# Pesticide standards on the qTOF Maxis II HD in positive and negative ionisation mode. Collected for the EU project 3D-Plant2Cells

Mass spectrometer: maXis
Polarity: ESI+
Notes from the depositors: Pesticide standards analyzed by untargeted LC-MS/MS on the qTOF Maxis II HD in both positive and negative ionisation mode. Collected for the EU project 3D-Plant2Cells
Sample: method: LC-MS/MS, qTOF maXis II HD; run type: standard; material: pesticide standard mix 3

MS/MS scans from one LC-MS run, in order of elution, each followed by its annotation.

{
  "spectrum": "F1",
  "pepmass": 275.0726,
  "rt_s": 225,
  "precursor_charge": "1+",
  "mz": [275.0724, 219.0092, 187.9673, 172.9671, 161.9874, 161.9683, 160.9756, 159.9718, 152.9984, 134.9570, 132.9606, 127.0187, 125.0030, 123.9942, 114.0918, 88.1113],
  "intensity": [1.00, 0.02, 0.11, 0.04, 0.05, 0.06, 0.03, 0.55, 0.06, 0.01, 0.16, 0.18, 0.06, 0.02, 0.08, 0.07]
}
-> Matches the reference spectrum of Neburon. Formula C12H16Cl2N2O, ion [M+H]+, structure CCCCN(C)C(=O)Nc1ccc(Cl)c(Cl)c1. (Benzene and substituted derivatives).
Assigned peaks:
  275.0724 = C12H17Cl2N2O+ (precursor)
  219.0092 = C8H9Cl2N2O+ loss of C4H8
  187.9673 = C7H4Cl2NO+ loss of C5H13N
  172.9671 = C6H3Cl2N2+ loss of C6H14O
  161.9874 = C6H6Cl2N+ loss of C6H11NO
  159.9718 = C6H4Cl2N+ loss of C6H13NO
  152.9984 = C4H7Cl2N2+ loss of C8H10O
  132.9606 = C5H3Cl2+ loss of C7H14N2O
  125.0030 = C6H4ClN+•
  123.9942 = C6H3ClN+ loss of C6H14ClNO
  114.0918 = C6H12NO+ loss of C6H5Cl2N
  88.1113 = C5H14N+ loss of C7H3Cl2NO

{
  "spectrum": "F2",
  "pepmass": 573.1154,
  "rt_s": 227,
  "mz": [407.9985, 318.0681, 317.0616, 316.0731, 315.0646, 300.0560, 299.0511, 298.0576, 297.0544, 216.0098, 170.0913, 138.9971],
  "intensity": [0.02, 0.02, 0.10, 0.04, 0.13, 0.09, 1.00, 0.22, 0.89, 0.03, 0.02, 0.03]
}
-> Unassigned.

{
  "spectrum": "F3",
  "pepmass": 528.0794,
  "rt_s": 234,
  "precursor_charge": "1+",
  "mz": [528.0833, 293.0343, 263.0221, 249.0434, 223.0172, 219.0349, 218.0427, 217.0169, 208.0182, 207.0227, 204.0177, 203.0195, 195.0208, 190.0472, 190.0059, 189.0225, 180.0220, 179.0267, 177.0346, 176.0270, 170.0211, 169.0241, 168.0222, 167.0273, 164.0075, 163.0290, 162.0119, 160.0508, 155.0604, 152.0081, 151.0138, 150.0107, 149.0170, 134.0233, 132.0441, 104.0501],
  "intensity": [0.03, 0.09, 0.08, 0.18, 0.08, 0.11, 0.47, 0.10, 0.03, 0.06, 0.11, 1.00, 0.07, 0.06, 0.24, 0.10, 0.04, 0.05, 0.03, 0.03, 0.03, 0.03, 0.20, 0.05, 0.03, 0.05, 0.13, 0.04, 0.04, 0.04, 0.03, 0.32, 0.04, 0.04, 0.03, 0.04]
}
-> [M+H]+ of Indoxacarb (C22H17ClF3N3O7); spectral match. COC(=O)N(C(=O)N1COC2(C(=O)OC)Cc3cc(Cl)ccc3C2=N1)c1ccc(OC(F)(F)F)cc1.
Assigned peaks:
  528.0833 = C22H18ClF3N3O7+ (precursor)
  263.0221 = C12H8ClN2O3+
  160.0508 = C8H6N3O+
  155.0604 = C10H7N2+
  152.0081 = C5H5ClF2N+
  134.0233 = C7H4NO2+
  132.0441 = C8H6NO+

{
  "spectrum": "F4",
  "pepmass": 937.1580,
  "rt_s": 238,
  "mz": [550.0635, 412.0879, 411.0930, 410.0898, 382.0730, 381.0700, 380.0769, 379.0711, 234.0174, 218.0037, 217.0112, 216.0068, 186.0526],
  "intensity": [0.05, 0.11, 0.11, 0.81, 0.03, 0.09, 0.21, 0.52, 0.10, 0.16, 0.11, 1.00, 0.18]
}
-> No annotation.

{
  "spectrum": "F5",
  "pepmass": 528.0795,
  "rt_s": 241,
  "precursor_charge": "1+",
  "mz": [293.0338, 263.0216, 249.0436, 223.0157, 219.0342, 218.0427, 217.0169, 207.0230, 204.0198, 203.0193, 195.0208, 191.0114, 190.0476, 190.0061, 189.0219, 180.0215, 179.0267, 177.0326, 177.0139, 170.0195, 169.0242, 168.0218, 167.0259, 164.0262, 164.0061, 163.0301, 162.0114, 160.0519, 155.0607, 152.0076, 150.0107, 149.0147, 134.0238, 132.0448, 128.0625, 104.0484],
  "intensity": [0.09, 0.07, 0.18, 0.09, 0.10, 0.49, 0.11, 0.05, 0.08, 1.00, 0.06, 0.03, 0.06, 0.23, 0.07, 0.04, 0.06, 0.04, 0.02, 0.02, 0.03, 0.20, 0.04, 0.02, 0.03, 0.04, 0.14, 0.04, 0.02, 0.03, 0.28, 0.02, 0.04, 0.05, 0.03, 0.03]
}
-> Indoxacarb, C22H17ClF3N3O7, [M+H]+, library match (level 2). SMILES COC(=O)N(C(=O)N1COC2(C(=O)OC)Cc3cc(Cl)ccc3C2=N1)c1ccc(OC(F)(F)F)cc1.
Assigned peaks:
  263.0216 = C12H8ClN2O3+
  170.0195 = C5H4N3O4+
  155.0607 = C10H7N2+
  134.0238 = C7H4NO2+
  132.0448 = C8H6NO+

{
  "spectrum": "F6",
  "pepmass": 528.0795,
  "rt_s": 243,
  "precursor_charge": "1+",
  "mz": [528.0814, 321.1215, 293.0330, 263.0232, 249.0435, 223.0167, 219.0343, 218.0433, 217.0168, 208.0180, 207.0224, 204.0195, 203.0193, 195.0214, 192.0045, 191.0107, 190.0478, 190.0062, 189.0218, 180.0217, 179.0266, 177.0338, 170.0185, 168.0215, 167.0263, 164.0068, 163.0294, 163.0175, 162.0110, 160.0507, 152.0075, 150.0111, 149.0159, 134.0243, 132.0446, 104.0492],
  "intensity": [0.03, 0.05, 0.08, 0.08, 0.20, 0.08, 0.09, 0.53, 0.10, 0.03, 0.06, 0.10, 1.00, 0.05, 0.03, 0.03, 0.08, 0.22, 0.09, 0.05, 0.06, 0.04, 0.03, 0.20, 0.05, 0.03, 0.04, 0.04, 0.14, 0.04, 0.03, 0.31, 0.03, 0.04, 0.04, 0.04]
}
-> Indoxacarb, C22H17ClF3N3O7, [M+H]+, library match (level 2). SMILES COC(=O)N(C(=O)N1COC2(C(=O)OC)Cc3cc(Cl)ccc3C2=N1)c1ccc(OC(F)(F)F)cc1.
Assigned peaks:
  528.0814 = C22H18ClF3N3O7+ (precursor)
  293.0330 = C13H10ClN2O4+
  160.0507 = C8H6N3O+
  132.0446 = C8H6NO+
  104.0492 = C7H6N+

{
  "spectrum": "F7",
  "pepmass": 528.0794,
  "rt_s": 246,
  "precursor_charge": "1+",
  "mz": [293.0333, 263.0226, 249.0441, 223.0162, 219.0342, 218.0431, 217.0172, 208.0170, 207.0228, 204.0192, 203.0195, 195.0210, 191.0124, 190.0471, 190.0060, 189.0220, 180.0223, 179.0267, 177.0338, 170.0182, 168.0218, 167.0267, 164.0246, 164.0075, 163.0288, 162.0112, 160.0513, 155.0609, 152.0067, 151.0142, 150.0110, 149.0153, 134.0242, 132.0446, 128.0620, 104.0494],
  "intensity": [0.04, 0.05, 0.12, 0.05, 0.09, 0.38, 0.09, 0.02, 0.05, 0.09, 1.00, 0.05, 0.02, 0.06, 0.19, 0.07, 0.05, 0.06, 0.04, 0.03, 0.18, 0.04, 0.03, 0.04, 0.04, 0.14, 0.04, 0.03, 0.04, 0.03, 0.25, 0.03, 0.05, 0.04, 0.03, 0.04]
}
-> Level 2: Indoxacarb | C22H17ClF3N3O7 | [M+H]+ | c1c(Cl)ccc2c1CC1(C(=O)OC)OCN(C(=O)N(C(=O)OC)c3ccc(OC(F)(F)F)cc3)N=C21 Stereochemistry is not determined.
Assigned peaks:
  155.0609 = C10H7N2+
  132.0446 = C8H6NO+
  128.0620 = C5H7FN3+
  104.0494 = C7H6N+

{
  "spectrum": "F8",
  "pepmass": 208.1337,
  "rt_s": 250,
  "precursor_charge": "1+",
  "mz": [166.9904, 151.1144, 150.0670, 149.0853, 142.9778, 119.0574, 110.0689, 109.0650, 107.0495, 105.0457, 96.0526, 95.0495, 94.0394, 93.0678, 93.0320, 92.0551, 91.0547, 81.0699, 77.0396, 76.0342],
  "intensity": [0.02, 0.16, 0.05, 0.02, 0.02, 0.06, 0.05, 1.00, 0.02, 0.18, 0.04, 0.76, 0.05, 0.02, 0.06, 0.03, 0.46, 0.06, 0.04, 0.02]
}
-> Ion formula C12H18NO2+; adduct and structure open. Confidence 1.00.
Assigned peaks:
  109.0650 = C7H9O+ loss of C5H9NO
  95.0495 = C6H7O+ loss of C6H11NO
  91.0547 = C7H7+ loss of C5H11NO2
  81.0699 = C6H9+ loss of C6H9NO2

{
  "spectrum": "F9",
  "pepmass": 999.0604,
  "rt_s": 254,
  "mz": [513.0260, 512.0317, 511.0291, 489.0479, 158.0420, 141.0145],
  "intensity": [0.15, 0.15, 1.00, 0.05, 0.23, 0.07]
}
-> No annotation.

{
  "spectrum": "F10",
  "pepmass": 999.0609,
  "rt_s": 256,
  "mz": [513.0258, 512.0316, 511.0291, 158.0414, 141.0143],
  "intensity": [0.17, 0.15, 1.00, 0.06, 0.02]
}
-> Unknown.

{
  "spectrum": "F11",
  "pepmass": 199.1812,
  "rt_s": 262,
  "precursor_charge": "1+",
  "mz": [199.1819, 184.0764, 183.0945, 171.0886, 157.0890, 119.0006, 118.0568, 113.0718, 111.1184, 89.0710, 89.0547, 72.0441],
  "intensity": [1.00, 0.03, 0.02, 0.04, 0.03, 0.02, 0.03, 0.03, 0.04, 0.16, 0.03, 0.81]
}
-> Ion C11H23N2O+, likely [M+H]+ of C11H22N2O; structure open. Likely class: Organic carbonic acids and derivatives. Confidence 0.91.
Possible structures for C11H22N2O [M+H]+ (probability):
  Cycluron, CN(C)C(=O)NC1CCCCCCC1: 18%
  not listed: 82%
Assigned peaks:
  199.1819 = C11H23N2O+ (precursor)
  89.0710 = C3H9N2O+ loss of C8H14
  72.0441 = C3H6NO+ loss of C8H17N

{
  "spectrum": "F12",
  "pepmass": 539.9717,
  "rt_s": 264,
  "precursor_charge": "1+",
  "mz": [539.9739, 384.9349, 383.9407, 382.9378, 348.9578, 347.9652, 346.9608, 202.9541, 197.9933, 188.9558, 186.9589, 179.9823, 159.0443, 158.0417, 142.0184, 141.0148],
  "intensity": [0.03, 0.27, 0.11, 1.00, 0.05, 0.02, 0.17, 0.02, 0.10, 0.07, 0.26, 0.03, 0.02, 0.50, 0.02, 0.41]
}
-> Putatively Chlorfluazuron (C20H9Cl3F5N3O3, [M+H]+): O=C(NC(=O)c1c(F)cccc1F)Nc1cc(Cl)c(Oc2ncc(C(F)(F)F)cc2Cl)c(Cl)c1.
Assigned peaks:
  539.9739 = C20H10Cl3F5N3O3+ (precursor)
  197.9933 = C6H4ClF3NO+
  179.9823 = C6H2ClF3N+
  158.0417 = C7H6F2NO+
